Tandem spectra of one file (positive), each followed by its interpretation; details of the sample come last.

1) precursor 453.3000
{m/z:55.055 abundance:30 id:C4H7+ / m/z:83.049 abundance:20 id:C5H7O+ / m/z:111.081 abundance:66 id:C7H11O+ / m/z:123.081 abundance:79 id:C8H11O+ / m/z:149.096 abundance:38 id:C10H13O+ / m/z:185.133 abundance:44 id:C14H17+ / m/z:189.128 abundance:41 id:C13H17O+ / m/z:325.253 abundance:100 id:C23H33O+ / m/z:407.296 abundance:56 id:C28H39O2+ (CH2O2 lost) / m/z:435.290 abundance:23 id:C29H39O3+ (H2O lost)}
Assignment: Ion C29H41O4+, likely [M+H]+ of C29H40O4; structure open. (p = 0.88). Retention 6.1 min.

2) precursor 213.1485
{m/z:88.076 abundance:14 / m/z:95.085 abundance:13 id:C7H11+ / m/z:107.085 abundance:19 id:C8H11+ / m/z:111.044 abundance:100 id:C6H7O2+ / m/z:125.060 abundance:22 id:C7H9O2+ (C5H12O lost) / m/z:135.080 abundance:16 id:C9H11O+ (C3H10O2 lost) / m/z:135.117 abundance:29 id:C10H15+ (C2H6O3 lost) / m/z:145.101 abundance:20 id:C11H13+ (CH8O3 lost) / m/z:163.112 abundance:29 id:C11H15O+ (CH6O2 lost) / m/z:181.122 abundance:57 id:C11H17O2+ (CH4O lost)}
Assignment: Composition C12H21O3+; not identified further. (p = 1.00). Retention 5.6 min.

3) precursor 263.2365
{m/z:67.055 abundance:40 id:C5H7+ / m/z:81.070 abundance:70 id:C6H9+ / m/z:95.086 abundance:76 id:C7H11+ / m/z:109.101 abundance:55 id:C8H13+ / m/z:121.101 abundance:26 id:C9H13+ / m/z:123.117 abundance:30 id:C9H15+ / m/z:133.101 abundance:28 id:C10H13+ / m/z:147.117 abundance:22 id:C11H15+ / m/z:245.226 abundance:69 id:C18H29+ (H2O lost) / m/z:263.237 abundance:100 id:C18H31O+ (precursor)}
Assignment: Composition C18H31O+; not identified further. Likely class: Fatty Acyls. (p = 1.00). Retention 5.3 min.

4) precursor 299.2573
{m/z:55.055 abundance:34 id:C4H7+ / m/z:69.070 abundance:100 id:C5H9+ / m/z:81.070 abundance:53 id:C6H9+ / m/z:83.086 abundance:94 id:C6H11+ / m/z:95.086 abundance:50 id:C7H11+ / m/z:97.101 abundance:100 id:C7H13+ / m/z:109.101 abundance:36 id:C8H13+ / m/z:111.117 abundance:46 id:C8H15+ / m/z:245.226 abundance:43 id:C18H29+ (3 H2O lost) / m/z:263.237 abundance:33 id:C18H31O+ (2 H2O lost)}
Assignment: Composition C18H35O3+; not identified further. (p = 1.00). Retention 5.3 min.

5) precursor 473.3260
{m/z:81.070 abundance:17 id:C6H9+ / m/z:95.086 abundance:22 id:C7H11+ / m/z:107.086 abundance:21 id:C8H11+ / m/z:121.101 abundance:22 id:C9H13+ / m/z:135.117 abundance:15 id:C10H15+ / m/z:147.117 abundance:13 id:C11H15+ / m/z:149.096 abundance:17 id:C10H13O+ / m/z:149.132 abundance:23 id:C11H17+ / m/z:177.164 abundance:100 id:C13H21+ / m/z:473.325 abundance:16 id:C29H45O5+ (precursor)}
Assignment: Composition C29H45O5+; not identified further. (p = 1.00). Retention 5.7 min.

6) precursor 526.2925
{m/z:62.060 abundance:79 id:C2H8NO+ / m/z:67.055 abundance:47 id:C5H7+ / m/z:79.055 abundance:31 id:C6H7+ / m/z:81.070 abundance:28 id:C6H9+ / m/z:91.054 abundance:40 id:C7H7+ / m/z:93.070 abundance:35 id:C7H9+ / m/z:95.086 abundance:25 id:C7H11+ / m/z:105.070 abundance:29 id:C8H9+ / m/z:149.096 abundance:58 id:C10H13O+ / m/z:385.274 abundance:100 id:C25H37O3+}
Assignment: Lipid: LPE 22:6 (C27H44NO7P, [M+H]+). Retention 6.0 min.

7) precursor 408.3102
{m/z:81.070 abundance:10 id:C6H9+ / m/z:126.022 abundance:17 / m/z:145.101 abundance:36 id:C11H13+ / m/z:149.133 abundance:12 id:C11H17+ / m/z:309.257 abundance:100 id:C23H33+ (CH9NO4 lost) / m/z:337.252 abundance:21 id:C24H33O+ (H9NO3 lost) / m/z:355.264 abundance:75 id:C24H35O2+ (2 H2O + NH3 lost) / m/z:356.267 abundance:9 / m/z:373.274 abundance:67 id:C24H37O3+ (H2O + NH3 lost) / m/z:391.283 abundance:16 id:C24H39O4+ (NH3 lost)}
Assignment: Formula C24H38O4, ion [M+NH4]+. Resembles 12-Ketolithocholic acid (C1CC(C(C)CCC(=O)O)C2(C)C(=O)CC3C(CCC4CC(O)CCC43C)C12) but not peak for peak; possibly an isomer. Class: Steroids and steroid derivatives. Retention 5.4 min.

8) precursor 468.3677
{m/z:81.070 abundance:8 id:C6H9+ / m/z:95.086 abundance:11 id:C7H11+ / m/z:145.102 abundance:13 id:C11H13+ / m/z:159.118 abundance:9 id:C12H15+ / m/z:173.133 abundance:9 id:C13H17+ / m/z:184.074 abundance:10 id:C9H12O4+• / m/z:213.165 abundance:9 id:C16H21+ / m/z:397.310 abundance:100 id:C27H41O2+ (H9NO3 lost) / m/z:398.314 abundance:15 / m/z:415.320 abundance:34 id:C27H43O3+ (2 H2O + NH3 lost)}
Assignment: Composition C27H50NO5+; not identified further. Likely class: Steroids and steroid derivatives. (p = 1.00). Retention 5.8 min.

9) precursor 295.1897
{m/z:81.070 abundance:15 id:C6H9+ / m/z:90.977 abundance:8 / m/z:111.044 abundance:10 id:C6H7O2+ / m/z:121.101 abundance:7 id:C9H13+ / m/z:137.060 abundance:100 id:C8H9O2+ / m/z:231.175 abundance:14 id:C16H23O+ (CH2O2 + H2O lost) / m/z:249.185 abundance:9 id:C16H25O2+ (CH2O2 lost) / m/z:277.179 abundance:30 id:C17H25O3+ (H2O lost) / m/z:277.215 abundance:9 / m/z:295.192 abundance:13 id:C17H27O4+ (precursor)}
Assignment: Composition C17H27O4+; not identified further. (p = 0.99). Retention 5.8 min.

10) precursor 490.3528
{m/z:81.070 abundance:21 id:C6H9+ / m/z:95.086 abundance:29 id:C7H11+ / m/z:107.085 abundance:20 id:C8H11+ / m/z:121.101 abundance:32 id:C9H13+ / m/z:135.117 abundance:14 id:C10H15+ / m/z:159.117 abundance:15 id:C12H15+ / m/z:177.164 abundance:100 id:C13H21+ / m/z:187.149 abundance:14 id:C14H19+ / m/z:203.179 abundance:14 id:C15H23+ / m/z:455.316 abundance:31 id:C29H43O4+ (H2O + NH3 lost)}
Assignment: Composition C29H48NO5+; not identified further. (p = 0.92). Retention 5.2 min.

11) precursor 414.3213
{m/z:60.081 abundance:13 id:C3H10N+ / m/z:69.070 abundance:5 id:C5H9+ / m/z:81.070 abundance:5 id:C6H9+ / m/z:85.029 abundance:100 id:C4H5O2+ / m/z:95.086 abundance:9 id:C7H11+ / m/z:119.086 abundance:68 id:C9H11+ / m/z:135.081 abundance:5 id:C9H11O+ / m/z:144.102 abundance:5 id:C7H14NO2+ / m/z:145.050 abundance:9 id:C6H9O4+ / m/z:414.322 abundance:65 id:C23H44NO5+ (precursor)}
Assignment: Fragments are those of a acylcarnitine. Mass fits CAR 16:1;O, C23H43NO5, as [M+H]+. Retention 5.6 min.

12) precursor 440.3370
{m/z:60.081 abundance:16 id:C3H10N+ / m/z:62.060 abundance:8 id:C2H8NO+ / m/z:67.055 abundance:6 id:C5H7+ / m/z:81.070 abundance:11 id:C6H9+ / m/z:85.029 abundance:100 id:C4H5O2+ / m/z:95.086 abundance:13 id:C7H11+ / m/z:109.101 abundance:7 id:C8H13+ / m/z:145.050 abundance:6 id:C6H9O4+ / m/z:299.258 abundance:48 id:C18H35O3+ / m/z:440.337 abundance:59 id:C25H46NO5+ (precursor)}
Assignment: Fragments are those of a acylcarnitine. Mass fits CAR 18:2;O, C25H45NO5, as [M+H]+. Retention 5.8 min.

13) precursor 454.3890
{m/z:95.086 abundance:20 id:C7H11+ / m/z:107.086 abundance:11 id:C8H11+ / m/z:109.101 abundance:12 id:C8H13+ / m/z:111.080 abundance:7 id:C7H11O+ / m/z:140.068 abundance:7 / m/z:147.117 abundance:13 id:C11H15+ / m/z:159.117 abundance:12 id:C12H15+ / m/z:383.331 abundance:100 id:C27H43O+ (H9NO3 lost) / m/z:384.335 abundance:12 / m/z:401.342 abundance:33 id:C27H45O2+ (2 H2O + NH3 lost)}
Assignment: 5beta-cholestane-3alpha,7alpha,12alpha,26-tetrol, CC(CO)CCCC(C)C1CCC2C3C(O)CC4CC(O)CCC4(C)C3CC(O)C12C or a close isomer (C27H48O4, [M+NH4]+). Likely class: Steroids and steroid derivatives. (p = 0.90). Retention 5.9 min.
Possible structures for C27H48O4 [M+NH4]+ (probability): 5beta-cholestane-3alpha,7alpha,12alpha,26-tetrol, CC(CO)CCCC(C)C1CCC2C3C(O)CC4CC(O)CCC4(C)C3CC(O)C12C (0.41); 5beta-Cholestane-3alpha,7alpha,12alpha,23-tetrol, CC(C)CC(O)CC(C)C1CCC2C3C(O)CC4CC(O)CCC4(C)C3CC(O)C12C (0.05); Cholestane-3,7,12,25-tetrol, CC(CCCC(C)(C)O)C1CCC2C3C(O)CC4CC(O)CCC4(C)C3CC(O)C12C (0.04); 5alpha-Cholestane-3alpha,7alpha,16alpha,26-tetrol, CC(CO)CCCC(C)C1C(O)CC2C3C(O)CC4CC(O)CCC4(C)C3CCC21C (0.04); 5beta-cholestane-3alpha,7alpha,12alpha,24-tetrol, CC(C)C(O)CCC(C)C1CCC2C3C(O)CC4CC(O)CCC4(C)C3CC(O)C12C (0.03); something else (0.43)

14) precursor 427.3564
{m/z:95.086 abundance:76 id:C7H11+ / m/z:107.086 abundance:53 id:C8H11+ / m/z:109.101 abundance:55 id:C8H13+ / m/z:119.086 abundance:63 id:C9H11+ / m/z:121.101 abundance:62 id:C9H13+ / m/z:149.096 abundance:100 id:C10H13O+ / m/z:161.133 abundance:59 id:C12H17+ / m/z:175.148 abundance:49 id:C13H19+ / m/z:201.163 abundance:56 id:C15H21+ / m/z:219.174 abundance:82 id:C15H23O+}
Assignment: Composition C29H47O2+; not identified further. Likely class: Prenol lipids. (p = 1.00). Retention 5.8 min.

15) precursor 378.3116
{m/z:79.054 abundance:2 id:C6H7+ / m/z:95.061 abundance:11 id:C5H7N2+ / m/z:95.086 abundance:2 id:C7H11+ / m/z:109.102 abundance:2 id:C8H13+ / m/z:121.065 abundance:3 id:C8H9O+ / m/z:305.295 abundance:38 id:C20H37N2+ (C2H3NO2 lost) / m/z:306.296 abundance:5 / m/z:332.306 abundance:45 id:C21H38N3+ (CH2O2 lost) / m/z:334.322 abundance:8 id:C21H40N3+ (CO2 lost) / m/z:378.312 abundance:100 id:C22H40N3O2+ (precursor)}
Assignment: Ion C22H40N3O2+, likely [M+H]+ of C22H39N3O2; structure open. Likely class: Carboxylic acids and derivatives. (p = 0.94). Retention 5.3 min.
Possible structures for C22H39N3O2 [M+H]+ (probability): CCCCCCCCCCCCCCCC1NC(C(=O)O)Cc2[nH]cnc21 (in silico) (0.19); something else (0.81)

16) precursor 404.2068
{m/z:69.034 abundance:14 id:C4H5O+ / m/z:81.070 abundance:13 id:C6H9+ / m/z:93.070 abundance:10 id:C7H9+ / m/z:95.086 abundance:13 id:C7H11+ / m/z:105.070 abundance:100 id:C8H9+ / m/z:119.049 abundance:95 id:C8H7O+ / m/z:121.065 abundance:57 id:C8H9O+ / m/z:126.022 abundance:18 / m/z:267.123 abundance:10 id:C14H19O5+ / m/z:279.232 abundance:39}
Assignment: Ion C22H30NO6+, likely [M+NH4]+ of C22H26O6; structure open. (p = 0.93). Retention 5.6 min.
Possible structures for C22H26O6 [M+NH4]+ (probability): Cc1ccc(C2OC3COC(c4ccc(C)cc4)OC3C(C(O)CO)O2)cc1 (0.38); Cc1ccc(C2OCC(C(O)C(O)C3COC(c4ccc(C)cc4)O3)O2)cc1 (0.07); Cc1ccccc1C1OC2COC(c3ccccc3C)OC2C(C(O)CO)O1 (0.04); Cc1ccc(C2OCC(C3OC(c4ccc(C)cc4)OC3C(O)CO)O2)cc1 (0.04); Cc1cccc(C2OC3COC(c4cccc(C)c4)OC3C(C(O)CO)O2)c1 (0.03); something else (0.44)

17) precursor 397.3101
{m/z:81.070 abundance:51 id:C6H9+ / m/z:95.085 abundance:42 id:C7H11+ / m/z:107.085 abundance:40 id:C8H11+ / m/z:109.101 abundance:43 id:C8H13+ / m/z:119.086 abundance:27 id:C9H11+ / m/z:121.101 abundance:26 id:C9H13+ / m/z:145.101 abundance:28 id:C11H13+ / m/z:159.118 abundance:34 id:C12H15+ / m/z:379.299 abundance:69 id:C27H39O+ (H2O lost) / m/z:397.308 abundance:100 id:C27H41O2+ (precursor)}
Assignment: Composition C27H41O2+; not identified further. Likely class: Steroids and steroid derivatives. (p = 1.00). Retention 5.6 min.

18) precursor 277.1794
{m/z:81.070 abundance:19 id:C6H9+ / m/z:93.070 abundance:6 id:C7H9+ / m/z:95.085 abundance:8 id:C7H11+ / m/z:111.044 abundance:12 id:C6H7O2+ / m/z:135.117 abundance:7 id:C10H15+ / m/z:137.060 abundance:100 id:C8H9O2+ / m/z:147.117 abundance:6 id:C11H15+ / m/z:225.133 abundance:9 / m/z:231.175 abundance:6 id:C16H23O+ (CH2O2 lost) / m/z:277.180 abundance:6 id:C17H25O3+ (precursor)}
Assignment: Composition C17H25O3+; not identified further. (p = 1.00). Retention 5.8 min.

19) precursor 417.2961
{m/z:60.045 abundance:14 id:C2H6NO+ / m/z:85.029 abundance:36 id:C4H5O2+ / m/z:106.050 abundance:54 id:C3H8NO3+ / m/z:116.034 abundance:15 id:C4H6NO3+ / m/z:145.061 abundance:100 id:C5H9N2O3+ / m/z:255.211 abundance:12 id:C19H27+ / m/z:266.248 abundance:21 id:C17H32NO+ / m/z:284.258 abundance:24 id:C17H34NO2+ / m/z:312.253 abundance:30 id:C18H34NO3+ / m/z:399.284 abundance:22 id:C21H39N2O5+ (H2O lost)}
Assignment: Ion C21H41N2O6+, likely [M+H]+ of C21H40N2O6; structure open. Likely class: Carboxylic acids and derivatives. (p = 0.99). Retention 6.0 min.
Possible structures for C21H40N2O6 [M+H]+ (probability): CCCCCCCCCCCCCC(O)CC(=O)NCC(=O)NC(CO)C(=O)O (in silico) (0.08); CC(C)CCCCCCCCCCC(O)CC(=O)NCC(=O)NC(CO)C(=O)O (in silico) (0.05); something else (0.87)

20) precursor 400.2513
{m/z:67.055 abundance:65 id:C5H7+ / m/z:69.070 abundance:33 id:C5H9+ / m/z:81.070 abundance:100 id:C6H9+ / m/z:93.070 abundance:50 id:C7H9+ / m/z:95.086 abundance:98 id:C7H11+ / m/z:107.086 abundance:39 id:C8H11+ / m/z:109.101 abundance:47 id:C8H13+ / m/z:121.101 abundance:51 id:C9H13+ / m/z:135.117 abundance:38 id:C10H15+ / m/z:337.218 abundance:45 id:C20H33O2S+ (CH5NO2 lost)}
Assignment: Ion C21H38NO4S+, likely [M+H]+ of C21H37NO4S; structure open. (p = 0.79). Retention 5.7 min.

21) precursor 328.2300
{m/z:67.055 abundance:48 id:C5H7+ / m/z:81.070 abundance:84 id:C6H9+ / m/z:93.070 abundance:59 id:C7H9+ / m/z:95.086 abundance:68 id:C7H11+ / m/z:107.086 abundance:48 id:C8H11+ / m/z:121.101 abundance:55 id:C9H13+ / m/z:141.037 abundance:45 id:C7H9OS+ / m/z:157.105 abundance:47 id:C9H17S+ / m/z:191.179 abundance:46 id:C14H23+ / m/z:311.203 abundance:100 id:C18H31O2S+ (NH3 lost)}
Assignment: Composition C18H34NO2S+; not identified further. (p = 0.94). Retention 5.3 min.

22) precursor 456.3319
{m/z:60.081 abundance:28 id:C3H10N+ / m/z:81.070 abundance:16 id:C6H9+ / m/z:85.029 abundance:98 id:C4H5O2+ / m/z:95.086 abundance:15 id:C7H11+ / m/z:121.101 abundance:26 id:C9H13+ / m/z:123.055 abundance:18 / m/z:135.117 abundance:16 id:C10H15+ / m/z:162.112 abundance:28 id:C7H16NO3+ / m/z:277.217 abundance:21 id:C18H29O2+ / m/z:456.332 abundance:100 id:C25H46NO6+ (precursor)}
Assignment: Level 3: CAR 18:2;O2 | C25H45NO6 | [M+H]+. Retention 5.2 min.

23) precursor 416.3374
{m/z:60.081 abundance:10 id:C3H10N+ / m/z:85.029 abundance:100 id:C4H5O2+ / m/z:95.086 abundance:2 / m/z:97.101 abundance:3 / m/z:103.039 abundance:3 / m/z:144.102 abundance:5 id:C7H14NO2+ / m/z:145.050 abundance:8 id:C6H9O4+ / m/z:255.210 abundance:5 / m/z:353.320 abundance:4 / m/z:416.338 abundance:62 id:C23H46NO5+ (precursor)}
Assignment: Level 3: CAR 16:0;O | C23H45NO5 | [M+H]+. Retention 5.9 min.

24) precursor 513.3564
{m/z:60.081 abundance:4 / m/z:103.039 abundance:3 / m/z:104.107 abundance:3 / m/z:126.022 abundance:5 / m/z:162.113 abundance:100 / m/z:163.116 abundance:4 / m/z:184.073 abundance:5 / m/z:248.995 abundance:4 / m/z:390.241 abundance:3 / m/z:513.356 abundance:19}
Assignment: Not annotated. Retention 5.7 min.

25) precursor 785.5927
{m/z:81.070 abundance:4 id:C6H9+ / m/z:135.117 abundance:6 id:C10H15+ / m/z:175.148 abundance:4 id:C13H19+ / m/z:195.138 abundance:5 id:C12H19O2+ / m/z:215.180 abundance:8 id:C16H23+ / m/z:221.154 abundance:5 id:C14H21O2+ / m/z:321.257 abundance:6 id:C24H33+ / m/z:339.269 abundance:13 id:C24H35O+ / m/z:357.279 abundance:100 id:C24H37O2+ / m/z:358.283 abundance:12}
Assignment: Composition C48H81O8+; not identified further. Likely class: Steroids and steroid derivatives. (p = 1.00). Retention 5.7 min.
Possible structures for C24H40O4 [2M+H]+ (probability): Deoxycholic acid, CC(CCC(=O)O)C1CCC2C3CCC4CC(O)CCC4(C)C3CC(O)C12C (0.30); ChenoDeoxyCholic acid, CC(CCC(=O)O)C1CCC2C3C(O)CC4CC(O)CCC4(C)C3CCC12C (0.13); Hyodeoxycholic acid, CC(CCC(=O)O)C1CCC2C3CC(O)C4CC(O)CCC4(C)C3CCC12C (0.05); CC(CCC(=O)O)C1CCC2C3CCC4CC(O)CCC4(C)C3C(O)CC12C (0.04); 1beta,3alpha-Dihydroxy-5beta-cholan-24-oic Acid, CC(CCC(=O)O)C1CCC2C3CCC4CC(O)CC(O)C4(C)C3CCC12C (0.03); something else (0.45)

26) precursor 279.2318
{m/z:67.054 abundance:49 id:C5H7+ / m/z:69.070 abundance:34 id:C5H9+ / m/z:81.070 abundance:82 id:C6H9+ / m/z:83.086 abundance:27 id:C6H11+ / m/z:85.101 abundance:30 id:C6H13+ / m/z:93.070 abundance:33 id:C7H9+ / m/z:95.085 abundance:79 id:C7H11+ / m/z:109.101 abundance:40 id:C8H13+ / m/z:121.101 abundance:33 id:C9H13+ / m/z:279.232 abundance:100 id:C18H31O2+ (precursor)}
Assignment: Composition C18H31O2+; not identified further. Likely class: Fatty Acyls. (p = 1.00). Retention 5.9 min.

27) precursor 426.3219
{m/z:81.070 abundance:11 id:C6H9+ / m/z:95.086 abundance:21 id:C7H11+ / m/z:107.086 abundance:8 id:C8H11+ / m/z:109.101 abundance:11 id:C8H13+ / m/z:119.086 abundance:9 id:C9H11+ / m/z:159.117 abundance:8 id:C12H15+ / m/z:285.242 abundance:38 / m/z:355.263 abundance:100 id:C24H35O2+ (H9NO3 lost) / m/z:356.267 abundance:11 / m/z:373.274 abundance:25 id:C24H37O3+ (2 H2O + NH3 lost)}
Assignment: Formula C24H40O5, ion [M+NH4]+. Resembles cholic acid (CC(CCC(=O)O)C1CCC2C3C(O)CC4CC(O)CCC4(C)C3CC(O)C12C) but not peak for peak; possibly an isomer. Class: Lipids and lipid-like molecules / Steroids and steroid derivatives. Retention 5.4 min.

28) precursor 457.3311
{m/z:81.070 abundance:33 id:C6H9+ / m/z:95.086 abundance:100 id:C7H11+ / m/z:107.086 abundance:42 id:C8H11+ / m/z:109.101 abundance:60 id:C8H13+ / m/z:121.101 abundance:42 id:C9H13+ / m/z:133.101 abundance:32 id:C10H13+ / m/z:135.117 abundance:49 id:C10H15+ / m/z:149.096 abundance:49 id:C10H13O+ / m/z:161.133 abundance:38 id:C12H17+ / m/z:175.148 abundance:29 id:C13H19+}
Assignment: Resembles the [M+H]+ spectrum of Betulonic acid (C=C(C)C1CCC2(C(=O)O)CCC3(C)C(CCC4C5(C)CCC(=O)C(C)(C)C5CCC43C)C12, m/z 455.3520); the precursor differs by +O -CH2. Formula C29H44O4, [M+H]+. The formula is firmer than the structure. Retention 6.1 min.

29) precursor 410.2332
{m/z:81.070 abundance:3 / m/z:95.086 abundance:4 / m/z:107.086 abundance:3 / m/z:121.101 abundance:3 / m/z:227.143 abundance:6 id:C16H19O+ / m/z:229.159 abundance:18 id:C16H21O+ / m/z:364.227 abundance:100 id:C24H30NO2+ (CH2O2 lost) / m/z:365.230 abundance:14 / m/z:392.223 abundance:54 id:C25H30NO3+ (H2O lost) / m/z:393.226 abundance:7}
Assignment: Ion C25H32NO4+, likely [M+H]+ of C25H31NO4; structure open. (p = 0.89). Retention 6.1 min.

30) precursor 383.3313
{m/z:81.070 abundance:76 id:C6H9+ / m/z:95.086 abundance:25 id:C7H11+ / m/z:109.101 abundance:21 id:C8H13+ / m/z:133.101 abundance:17 id:C10H13+ / m/z:145.101 abundance:28 id:C11H13+ / m/z:147.117 abundance:26 id:C11H15+ / m/z:159.117 abundance:33 id:C12H15+ / m/z:255.211 abundance:100 id:C19H27+ / m/z:365.321 abundance:33 id:C27H41+ (H2O lost) / m/z:383.331 abundance:57 id:C27H43O+ (precursor)}
Assignment: Composition C27H43O+; not identified further. Likely class: Steroids and steroid derivatives. (p = 1.00). Retention 5.6 min.

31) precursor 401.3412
{m/z:81.070 abundance:93 id:C6H9+ / m/z:95.086 abundance:19 id:C7H11+ / m/z:99.081 abundance:23 id:C6H11O+ / m/z:121.101 abundance:21 id:C9H13+ / m/z:147.117 abundance:28 id:C11H15+ / m/z:161.133 abundance:19 id:C12H17+ / m/z:255.211 abundance:97 id:C19H27+ / m/z:273.221 abundance:100 id:C19H29O+ / m/z:383.332 abundance:18 id:C27H43O+ (H2O lost) / m/z:401.342 abundance:39 id:C27H45O2+ (precursor)}
Assignment: Composition C27H45O2+; not identified further. Likely class: Steroids and steroid derivatives. (p = 1.00). Retention 5.6 min.

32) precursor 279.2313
{m/z:56.965 abundance:41 / m/z:67.055 abundance:60 id:C5H7+ / m/z:81.070 abundance:85 id:C6H9+ / m/z:85.101 abundance:42 id:C6H13+ / m/z:95.086 abundance:100 id:C7H11+ / m/z:107.086 abundance:36 id:C8H11+ / m/z:109.101 abundance:57 id:C8H13+ / m/z:113.096 abundance:36 id:C7H13O+ / m/z:135.117 abundance:34 id:C10H15+ / m/z:279.231 abundance:50 id:C18H31O2+ (precursor)}
Assignment: Composition C18H31O2+; not identified further. Likely class: Fatty Acyls. (p = 1.00). Retention 5.2 min.

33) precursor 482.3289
{m/z:75.027 abundance:100 id:C3H7S+ / m/z:92.053 abundance:24 id:C3H10NS+ / m/z:123.055 abundance:15 / m/z:151.076 abundance:13 / m/z:174.095 abundance:17 id:C8H16NOS+ / m/z:209.133 abundance:12 id:C16H17+ / m/z:319.242 abundance:16 id:C24H31+ / m/z:337.253 abundance:34 id:C24H33O+ / m/z:428.298 abundance:77 id:C27H42NOS+ (3 H2O lost) / m/z:446.309 abundance:14 id:C27H44NO2S+ (2 H2O lost)}
Assignment: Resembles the [M+H]+ spectrum of Met-CA (CSCCC(NC(=O)CCC(C)C1CCC2C3C(O)CC4CC(O)CCC4(C)C3CC(O)C12C)C(=O)O, m/z 540.3353); the precursor differs by -C2H2O2. That gives C27H47NO4S ([M+H]+). The formula is firmer than the structure. Retention 5.1 min.

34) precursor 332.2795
{m/z:69.070 abundance:27 id:C5H9+ / m/z:81.070 abundance:43 id:C6H9+ / m/z:93.070 abundance:20 id:C7H9+ / m/z:95.086 abundance:38 id:C7H11+ / m/z:121.101 abundance:44 id:C9H13+ / m/z:139.112 abundance:33 id:C9H15O+ / m/z:149.060 abundance:66 / m/z:201.148 abundance:47 id:C11H21O3+ / m/z:203.128 abundance:43 id:C10H19O4+ / m/z:279.231 abundance:100 id:C18H31O2+ (2 H2O + NH3 lost)}
Assignment: Ion C18H38NO4+, likely [M+NH4]+ of C18H34O4; structure open. (p = 0.92). Retention 5.9 min.
Possible structures for C18H34O4 [M+NH4]+ (probability): CCCCCCC(O)CC(=O)CCCCCCCCC(=O)O (in silico) (0.05); 8-hydroxy-8-(3-octyloxiran-2-yl)octanoic acid, CCCCCCCCC1OC1C(O)CCCCCCC(=O)O (0.03); something else (0.92)

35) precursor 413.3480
{m/z:70.065 abundance:16 id:C4H8N+ / m/z:112.087 abundance:11 id:C5H10N3+ / m/z:115.087 abundance:7 id:C5H11N2O+ / m/z:116.071 abundance:12 id:C5H10NO2+ / m/z:130.050 abundance:7 / m/z:158.092 abundance:31 id:C6H12N3O2+ / m/z:175.119 abundance:20 id:C6H15N4O2+ / m/z:354.300 abundance:10 id:C21H40NO3+ (CH5N3 lost) / m/z:396.323 abundance:12 id:C22H42N3O3+ (NH3 lost) / m/z:413.349 abundance:100 id:C22H45N4O3+ (precursor)}
Assignment: [M+H]+ of C16:0 N-Acyl Arginine (C22H44N4O3); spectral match. CCCCCCCCCCCCCCCC(=O)NC(CCCNC(=N)N)C(=O)O Branching and double-bond position are not determined by this spectrum. Retention 6.1 min.

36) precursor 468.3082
{m/z:60.081 abundance:6 id:C3H10N+ / m/z:86.097 abundance:20 id:C5H12N+ / m/z:104.107 abundance:94 id:C5H14NO+ / m/z:125.000 abundance:7 id:C2H6O4P+ / m/z:184.073 abundance:100 id:C5H15NO4P+ / m/z:185.077 abundance:3 / m/z:285.242 abundance:3 / m/z:415.321 abundance:9 / m/z:450.298 abundance:7 id:C22H45NO6P+ (H2O lost) / m/z:468.309 abundance:15 id:C22H47NO7P+ (precursor)}
Assignment: [M+H]+ of LPC 14:0, C22H46NO7P (rule-based lipid annotation). Branching and the place of the chain on the backbone are not determined. Retention 5.6 min.

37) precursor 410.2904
{m/z:60.081 abundance:15 id:C3H10N+ / m/z:67.055 abundance:24 id:C5H7+ / m/z:81.070 abundance:15 id:C6H9+ / m/z:85.028 abundance:15 id:C4H5O2+ / m/z:93.070 abundance:13 id:C7H9+ / m/z:109.101 abundance:28 id:C8H13+ / m/z:119.086 abundance:20 id:C9H11+ / m/z:133.101 abundance:22 id:C10H13+ / m/z:189.164 abundance:25 id:C14H21+ / m/z:410.290 abundance:100 id:C23H40NO5+ (precursor)}
Assignment: Level 3: CAR 16:3;O | C23H39NO5 | [M+H]+. The places of the oxygens and of any double bond are not determined. Retention 5.2 min.

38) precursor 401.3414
{m/z:81.070 abundance:72 id:C6H9+ / m/z:95.085 abundance:79 id:C7H11+ / m/z:105.070 abundance:58 id:C8H9+ / m/z:109.101 abundance:59 id:C8H13+ / m/z:121.101 abundance:61 id:C9H13+ / m/z:123.081 abundance:47 id:C8H11O+ / m/z:151.076 abundance:50 id:C9H11O2+ / m/z:169.087 abundance:46 / m/z:383.220 abundance:51 / m/z:383.331 abundance:100 id:C27H43O+ (H2O lost)}
Assignment: Ion C27H45O2+, likely [M+H]+ of C27H44O2; structure open. (p = 0.82). Retention 5.1 min.
Possible structures for C27H44O2 [M+H]+ (probability): CC(C)C(=O)CCC(C)C1CCC2C3=CCC4CC(O)CCC4(C)C3CCC21C (0.06); 25-epoxycholesterol, CC(CCC1OC1(C)C)C1CCC2C3CC=C4CC(O)CCC4(C)C3CCC12C (0.05); cholesta-5,7-dien-3beta,25-diol, CC(CCCC(C)(C)O)C1CCC2C3=CC=C4CC(O)CCC4(C)C3CCC21C (0.05); 25-Hydroxytachysterol 3, CC1=C(C=CC2=CCCC3(C)C2CCC3C(C)CCCC(C)(C)O)CC(O)CC1 (0.04); something else (0.80)
